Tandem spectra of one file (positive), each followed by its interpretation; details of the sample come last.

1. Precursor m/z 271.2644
55.055 125 C4H7+
57.071 473 C4H9+
59.050 21 C3H7O+
67.055 18
69.071 189 C5H9+
71.050 45 C4H7O+
71.086 299 C5H11+
73.066 47 C4H9O+
79.055 11
81.070 48 C6H9+
83.086 182 C6H11+
85.102 139 C6H13+
89.060 59
93.071 19 C7H9+
95.086 64 C7H11+
97.066 41 C6H9O+
97.102 125 C7H13+
101.060 22 C5H9O2+
103.076 340 C5H11O2+
107.086 43 C8H11+
109.101 43 C8H13+
111.081 53 C7H11O+
111.117 15
115.076 14
117.091 226 C6H13O2+
121.065 14
121.102 65 C9H13+
123.117 13
125.096 44 C8H13O+
131.107 68 C7H15O2+
135.117 59 C10H15+
139.112 46 C9H15O+
145.122 17
149.133 44 C11H17+
163.148 24
271.263 999 precursor
Assignment: C17H35O2+; most likely C17H34O2 as [M+H]+. No structure assigned. Eluted at 23.2 min.
Candidates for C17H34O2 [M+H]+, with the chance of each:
- Methyl hexadecanoate, CCCCCCCCCCCCCCCC(=O)OC (38%)
- something else (62%)

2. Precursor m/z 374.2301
63.988 57
85.068 64
86.097 407 C5H12N+
116.146 60
138.073 61
146.118 382 C7H16NO2+
201.124 999 C9H17N2O3+
Assignment: C17H32N3O6+; most likely C17H31N3O6 as [M+H]+. No structure assigned. Eluted at 23.2 min.

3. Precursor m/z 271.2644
55.055 90 C4H7+
57.071 496 C4H9+
59.050 20 C3H7O+
67.055 17
69.071 190 C5H9+
71.086 256 C5H11+
73.066 48 C4H9O+
79.055 14
81.071 77 C6H9+
83.086 163 C6H11+
85.066 12
85.102 166 C6H13+
89.060 46
93.071 23 C7H9+
95.086 68 C7H11+
97.066 54 C6H9O+
97.102 154 C7H13+
101.061 17
103.076 348 C5H11O2+
107.086 27 C8H11+
109.102 25 C8H13+
111.081 49 C7H11O+
111.118 28 C8H15+
117.091 209 C6H13O2+
117.854 12
121.102 51 C9H13+
123.118 15
125.096 45 C8H13O+
131.107 73 C7H15O2+
135.117 56 C10H15+
139.112 46 C9H15O+
145.122 18
149.133 25 C11H17+
173.153 14
187.171 15
271.263 999 precursor
Assignment: C17H35O2+; most likely C17H34O2 as [M+H]+. No structure assigned. Eluted at 23.3 min.
Candidates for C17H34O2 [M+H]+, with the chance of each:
- Methyl hexadecanoate, CCCCCCCCCCCCCCCC(=O)OC (38%)
- something else (62%)

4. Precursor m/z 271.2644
55.055 116 C4H7+
57.071 482 C4H9+
59.050 53 C3H7O+
61.030 11
67.055 39 C5H7+
69.071 187 C5H9+
71.050 25 C4H7O+
71.086 273 C5H11+
73.066 26 C4H9O+
81.071 67 C6H9+
83.086 187 C6H11+
85.102 166 C6H13+
89.061 60
93.071 21 C7H9+
95.086 83 C7H11+
97.066 54 C6H9O+
97.102 111 C7H13+
101.060 18
103.076 341 C5H11O2+
107.086 19
109.102 17
111.081 19
111.117 19
115.076 13
117.091 218 C6H13O2+
121.102 60 C9H13+
125.096 54 C8H13O+
131.107 61 C7H15O2+
135.117 66 C10H15+
137.133 11
139.112 49 C9H15O+
145.122 20 C8H17O2+
149.133 42 C11H17+
153.127 19
163.149 18
271.263 999 precursor
Assignment: C17H35O2+; most likely C17H34O2 as [M+H]+. No structure assigned. Eluted at 23.3 min.
Candidates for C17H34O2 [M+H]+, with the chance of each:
- Methyl hexadecanoate, CCCCCCCCCCCCCCCC(=O)OC (38%)
- something else (62%)

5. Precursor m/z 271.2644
55.055 107 C4H7+
57.071 572 C4H9+
59.050 49 C3H7O+
67.055 23
69.071 212 C5H9+
71.050 23 C4H7O+
71.086 306 C5H11+
73.066 56 C4H9O+
81.071 86 C6H9+
83.050 27 C5H7O+
83.086 211 C6H11+
85.102 154 C6H13+
89.061 62
93.071 18
95.086 89 C7H11+
97.065 72 C6H9O+
97.102 156 C7H13+
101.060 17
103.076 406 C5H11O2+
107.086 22
109.101 24 C8H13+
111.081 30 C7H11O+
111.117 27 C8H15+
115.076 21
117.092 219 C6H13O2+
121.065 21
121.102 29 C9H13+
123.117 14
125.096 26 C8H13O+
131.107 72 C7H15O2+
135.117 60 C10H15+
149.133 52 C11H17+
159.139 16
187.170 14
219.213 19
271.263 999 precursor
Assignment: Ion formula C17H35O2+; adduct and structure open. Class: Fatty Acyls. Eluted at 23.4 min.

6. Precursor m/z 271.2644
55.055 110 C4H7+
57.071 464 C4H9+
59.050 20 C3H7O+
67.055 17
69.071 199 C5H9+
71.050 42 C4H7O+
71.086 240 C5H11+
73.066 41 C4H9O+
81.071 69 C6H9+
83.050 12
83.086 143 C6H11+
85.102 153 C6H13+
89.060 63
93.071 42 C7H9+
95.086 64 C7H11+
97.066 60 C6H9O+
97.102 112 C7H13+
101.061 23 C5H9O2+
103.076 386 C5H11O2+
107.086 45 C8H11+
109.102 26 C8H13+
111.081 44 C7H11O+
111.117 25 C8H15+
115.076 14
117.091 211 C6H13O2+
121.101 58 C9H13+
123.117 16
125.096 47 C8H13O+
131.107 70 C7H15O2+
135.117 52 C10H15+
139.977 13
145.122 19 C8H17O2+
149.133 21 C11H17+
163.148 17
219.212 12
271.263 999 precursor
Assignment: C17H35O2+; most likely C17H34O2 as [M+H]+. No structure assigned. Class: Fatty Acyls. Eluted at 23.4 min.
Candidates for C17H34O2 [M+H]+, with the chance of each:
- Methyl hexadecanoate, CCCCCCCCCCCCCCCC(=O)OC (38%)
- something else (62%)

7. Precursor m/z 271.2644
55.055 94 C4H7+
57.035 11
57.071 505 C4H9+
59.050 14
67.055 21 C5H7+
69.071 192 C5H9+
71.050 17
71.087 245 C5H11+
73.066 48 C4H9O+
79.055 11
81.071 74 C6H9+
83.086 148 C6H11+
85.102 173 C6H13+
89.060 69
93.071 19
95.086 79 C7H11+
97.065 62 C6H9O+
97.102 121 C7H13+
101.060 19
103.076 300 C5H11O2+
107.086 46 C8H11+
109.102 42 C8H13+
111.081 49 C7H11O+
115.076 21 C6H11O2+
117.092 194 C6H13O2+
121.102 68 C9H13+
125.096 45 C8H13O+
131.107 38 C7H15O2+
133.170 11
135.117 47 C10H15+
145.122 14
149.132 19
153.127 13
163.149 15
219.212 16
271.263 999 precursor
Assignment: C17H35O2+; most likely C17H34O2 as [M+H]+. No structure assigned. Class: Fatty Acyls. Eluted at 23.5 min.
Candidates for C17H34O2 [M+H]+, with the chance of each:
- Methyl hexadecanoate, CCCCCCCCCCCCCCCC(=O)OC (38%)
- something else (62%)

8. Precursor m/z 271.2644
55.055 112 C4H7+
57.071 578 C4H9+
59.050 25 C3H7O+
67.055 19
69.071 207 C5H9+
71.050 38 C4H7O+
71.086 328 C5H11+
73.066 66 C4H9O+
81.071 63 C6H9+
83.050 22
83.086 207 C6H11+
85.102 156 C6H13+
89.061 60
93.071 24 C7H9+
95.086 89 C7H11+
97.066 47 C6H9O+
97.102 141 C7H13+
101.060 18
103.076 423 C5H11O2+
107.086 23
109.102 17
111.081 29 C7H11O+
111.117 22
115.076 19
117.092 217 C6H13O2+
121.102 77 C9H13+
125.096 51 C8H13O+
131.107 81 C7H15O2+
135.117 48 C10H15+
139.112 31 C9H15O+
145.122 19
149.133 24 C11H17+
173.154 14
271.263 999 precursor
Assignment: C17H35O2+; most likely C17H34O2 as [M+H]+. No structure assigned. Class: Fatty Acyls. Eluted at 23.5 min.
Candidates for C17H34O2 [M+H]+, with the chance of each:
- Methyl hexadecanoate, CCCCCCCCCCCCCCCC(=O)OC (38%)
- something else (62%)

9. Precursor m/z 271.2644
55.055 133 C4H7+
57.071 498 C4H9+
67.055 25 C5H7+
69.071 220 C5H9+
71.050 30 C4H7O+
71.086 326 C5H11+
73.066 53 C4H9O+
81.071 77 C6H9+
83.086 186 C6H11+
85.102 162 C6H13+
89.060 63
93.071 50 C7H9+
95.086 80 C7H11+
97.065 95 C6H9O+
97.102 140 C7H13+
101.061 54 C5H9O2+
103.076 379 C5H11O2+
107.086 54 C8H11+
109.102 30 C8H13+
111.081 17
111.117 20
115.076 22 C6H11O2+
117.091 215 C6H13O2+
121.102 61 C9H13+
123.117 25 C9H15+
125.096 32 C8H13O+
131.107 34 C7H15O2+
135.117 75 C10H15+
139.112 18
145.122 24
149.133 15
153.129 13
159.139 19
163.149 19
210.814 14
271.263 999 precursor
Assignment: C17H35O2+; most likely C17H34O2 as [M+H]+. No structure assigned. Class: Fatty Acyls. Eluted at 23.5 min.
Candidates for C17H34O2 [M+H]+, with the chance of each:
- Methyl hexadecanoate, CCCCCCCCCCCCCCCC(=O)OC (38%)
- something else (62%)

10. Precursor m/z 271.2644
55.055 97 C4H7+
57.071 486 C4H9+
59.050 48 C3H7O+
67.055 27 C5H7+
69.071 160 C5H9+
71.050 23 C4H7O+
71.086 304 C5H11+
81.071 84 C6H9+
83.086 172 C6H11+
85.065 15
85.102 163 C6H13+
89.060 68
93.070 25 C7H9+
95.086 89 C7H11+
97.065 70 C6H9O+
97.102 136 C7H13+
101.061 12
103.076 464 C5H11O2+
107.086 52 C8H11+
109.102 23 C8H13+
111.081 54 C7H11O+
111.117 47 C8H15+
115.076 20 C6H11O2+
117.091 209 C6H13O2+
121.101 23 C9H13+
123.116 12
125.096 61 C8H13O+
131.107 59 C7H15O2+
135.117 66 C10H15+
139.112 23 C9H15O+
145.122 14
149.132 38
153.128 22
163.148 15
219.211 12
271.263 999 precursor
Assignment: C17H35O2+; most likely C17H34O2 as [M+H]+. No structure assigned. Class: Fatty Acyls. Eluted at 23.5 min.
Candidates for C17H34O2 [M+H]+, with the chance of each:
- Methyl hexadecanoate, CCCCCCCCCCCCCCCC(=O)OC (38%)
- something else (62%)

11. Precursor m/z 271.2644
55.055 105 C4H7+
57.071 470 C4H9+
59.050 16
67.055 18
69.071 180 C5H9+
71.050 20 C4H7O+
71.087 278 C5H11+
73.066 46 C4H9O+
81.071 101 C6H9+
83.050 15
83.086 152 C6H11+
85.102 137 C6H13+
89.061 48
93.071 25 C7H9+
95.086 50 C7H11+
97.065 44 C6H9O+
97.102 95 C7H13+
101.060 24 C5H9O2+
103.076 390 C5H11O2+
109.102 27 C8H13+
111.081 25 C7H11O+
111.117 41 C8H15+
115.076 23 C6H11O2+
117.091 188 C6H13O2+
121.101 64 C9H13+
125.096 48 C8H13O+
125.133 14
131.107 59 C7H15O2+
135.117 58 C10H15+
139.112 25 C9H15O+
145.122 14
149.132 23 C11H17+
153.127 15
159.136 11
163.149 13
271.263 999 precursor
Assignment: C17H35O2+; most likely C17H34O2 as [M+H]+. No structure assigned. Eluted at 23.6 min.
Candidates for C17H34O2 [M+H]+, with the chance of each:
- Methyl hexadecanoate, CCCCCCCCCCCCCCCC(=O)OC (38%)
- something else (62%)

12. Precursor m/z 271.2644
55.055 108 C4H7+
57.071 496 C4H9+
59.050 22 C3H7O+
67.055 21 C5H7+
69.071 176 C5H9+
71.050 13
71.087 275 C5H11+
73.066 64 C4H9O+
81.071 54 C6H9+
83.050 14
83.086 192 C6H11+
85.066 19
85.102 147 C6H13+
89.060 59
93.071 17
95.086 90 C7H11+
97.065 55 C6H9O+
97.102 116 C7H13+
101.060 19
103.076 361 C5H11O2+
107.086 17
109.102 29 C8H13+
111.081 59 C7H11O+
111.118 18
115.076 26 C6H11O2+
117.092 183 C6H13O2+
121.102 29 C9H13+
125.096 46 C8H13O+
131.107 61 C7H15O2+
135.117 49 C10H15+
139.112 16
145.122 18
149.133 28 C11H17+
169.860 13
173.154 13
271.263 999 precursor
Assignment: C17H35O2+; most likely C17H34O2 as [M+H]+. No structure assigned. Eluted at 23.6 min.
Candidates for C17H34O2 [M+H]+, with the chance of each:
- Methyl hexadecanoate, CCCCCCCCCCCCCCCC(=O)OC (38%)
- something else (62%)

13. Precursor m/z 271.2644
55.055 106 C4H7+
57.071 532 C4H9+
59.050 53 C3H7O+
67.055 48 C5H7+
69.071 210 C5H9+
71.050 27 C4H7O+
71.087 261 C5H11+
73.066 68 C4H9O+
81.071 82 C6H9+
83.050 16
83.086 216 C6H11+
85.102 174 C6H13+
89.060 70
93.071 25 C7H9+
95.086 72 C7H11+
97.066 68 C6H9O+
97.102 119 C7H13+
101.060 17
103.076 417 C5H11O2+
107.086 47 C8H11+
109.102 50 C8H13+
111.081 44 C7H11O+
115.076 18
117.091 275 C6H13O2+
121.102 62 C9H13+
125.096 48 C8H13O+
131.107 63 C7H15O2+
135.117 57 C10H15+
139.112 25
145.122 24 C8H17O2+
149.132 15
153.127 24
163.149 19
192.077 16
219.212 18
271.263 999 precursor
Assignment: C17H35O2+; most likely C17H34O2 as [M+H]+. No structure assigned. Eluted at 23.6 min.
Candidates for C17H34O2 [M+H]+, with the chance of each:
- Methyl hexadecanoate, CCCCCCCCCCCCCCCC(=O)OC (38%)
- something else (62%)

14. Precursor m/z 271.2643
55.055 137 C4H7+
57.071 559 C4H9+
59.050 52 C3H7O+
67.055 32 C5H7+
69.010 11
69.071 215 C5H9+
71.050 13
71.087 346 C5H11+
73.066 29 C4H9O+
79.055 17
81.071 79 C6H9+
83.086 178 C6H11+
85.065 16
85.102 185 C6H13+
89.060 60
93.070 30 C7H9+
95.086 99 C7H11+
97.065 58 C6H9O+
97.102 139 C7H13+
103.076 406 C5H11O2+
107.086 20
111.081 56 C7H11O+
111.117 27 C8H15+
115.076 17
117.092 197 C6H13O2+
121.102 51 C9H13+
125.096 26 C8H13O+
131.107 54 C7H15O2+
135.117 63 C10H15+
139.112 30 C9H15O+
145.122 15
149.133 21
153.127 16
173.154 14
177.164 15
271.263 999 precursor
Assignment: C17H35O2+; most likely C17H34O2 as [M+H]+. No structure assigned. Class: Fatty Acyls. Eluted at 23.7 min.
Candidates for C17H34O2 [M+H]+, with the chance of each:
- Methyl hexadecanoate, CCCCCCCCCCCCCCCC(=O)OC (38%)
- something else (62%)

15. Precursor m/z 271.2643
55.055 100 C4H7+
57.071 447 C4H9+
59.050 29 C3H7O+
67.055 22 C5H7+
69.071 201 C5H9+
71.050 21 C4H7O+
71.087 275 C5H11+
73.066 53 C4H9O+
81.071 87 C6H9+
83.050 13
83.086 154 C6H11+
85.102 158 C6H13+
89.060 57
93.070 30 C7H9+
95.086 95 C7H11+
97.066 49 C6H9O+
97.102 134 C7H13+
103.076 398 C5H11O2+
107.086 22 C8H11+
109.102 23 C8H13+
111.081 49 C7H11O+
111.117 51 C8H15+
115.076 17
117.091 239 C6H13O2+
117.891 12
121.102 66 C9H13+
125.096 30 C8H13O+
131.107 29 C7H15O2+
135.117 65 C10H15+
139.112 21 C9H15O+
145.122 22 C8H17O2+
149.132 19
153.127 12
159.137 20
163.148 50
271.263 999 precursor
Assignment: C17H35O2+; most likely C17H34O2 as [M+H]+. No structure assigned. Eluted at 23.7 min.
Candidates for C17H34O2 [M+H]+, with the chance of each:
- Methyl hexadecanoate, CCCCCCCCCCCCCCCC(=O)OC (38%)
- something else (62%)

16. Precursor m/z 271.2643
55.055 82 C4H7+
57.071 452 C4H9+
59.050 28 C3H7O+
67.055 27 C5H7+
69.071 194 C5H9+
71.050 24 C4H7O+
71.086 332 C5H11+
73.066 25 C4H9O+
81.071 75 C6H9+
83.086 151 C6H11+
85.102 160 C6H13+
89.061 53
93.070 25 C7H9+
95.086 98 C7H11+
97.065 49 C6H9O+
97.102 142 C7H13+
101.060 19 C5H9O2+
103.076 338 C5H11O2+
107.086 26 C8H11+
109.102 27 C8H13+
111.081 55 C7H11O+
111.117 25 C8H15+
115.076 22 C6H11O2+
117.091 191 C6H13O2+
121.101 22
125.096 26 C8H13O+
131.107 63 C7H15O2+
135.117 68 C10H15+
139.112 24
145.122 21 C8H17O2+
149.132 23
153.127 17
181.158 16
212.800 14
266.106 15
271.263 999 precursor
Assignment: C17H35O2+; most likely C17H34O2 as [M+H]+. No structure assigned. Eluted at 23.7 min.
Candidates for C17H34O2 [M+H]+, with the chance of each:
- Methyl hexadecanoate, CCCCCCCCCCCCCCCC(=O)OC (38%)
- something else (62%)

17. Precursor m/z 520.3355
89.060 999 C4H9O2+
133.086 681 C6H13O3+
177.112 110 C8H17O4+
184.863 48
267.286 61
357.830 55
Assignment: C22H46O12, seen as [M+NH4]+; assigned to undecaethylene glycol, OCCOCCOCCOCCOCCOCCOCCOCCOCCOCCOCCO. Eluted at 23.7 min.
Candidates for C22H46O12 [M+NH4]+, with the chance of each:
- undecaethylene glycol, OCCOCCOCCOCCOCCOCCOCCOCCOCCOCCOCCO (94%)
- something else (6%)

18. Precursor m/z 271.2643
55.055 109 C4H7+
57.071 548 C4H9+
59.050 24 C3H7O+
67.055 50 C5H7+
69.071 217 C5H9+
71.050 23 C4H7O+
71.087 331 C5H11+
73.066 57 C4H9O+
79.055 15
81.071 78 C6H9+
83.050 13
83.086 214 C6H11+
85.102 162 C6H13+
89.060 65
93.071 54 C7H9+
95.086 62 C7H11+
97.065 75 C6H9O+
97.102 163 C7H13+
101.061 14
103.076 326 C5H11O2+
107.086 45 C8H11+
109.102 51 C8H13+
111.081 47 C7H11O+
111.117 44 C8H15+
115.076 21
117.091 233 C6H13O2+
121.101 50 C9H13+
123.046 13
125.096 56 C8H13O+
131.106 99
135.117 49 C10H15+
139.112 24 C9H15O+
149.132 47
198.108 12
219.212 19
271.263 999 precursor
Assignment: C17H35O2+; most likely C17H34O2 as [M+H]+. No structure assigned. Class: Fatty Acyls. Eluted at 23.8 min.
Candidates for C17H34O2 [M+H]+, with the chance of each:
- Methyl hexadecanoate, CCCCCCCCCCCCCCCC(=O)OC (38%)
- something else (62%)

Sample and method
Species: Streptomyces coelicolor
Mass spectrometer: Diones UltiMate 3000
Preparation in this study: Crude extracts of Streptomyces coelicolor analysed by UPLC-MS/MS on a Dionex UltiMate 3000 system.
Title: Streptomyces data August 2019
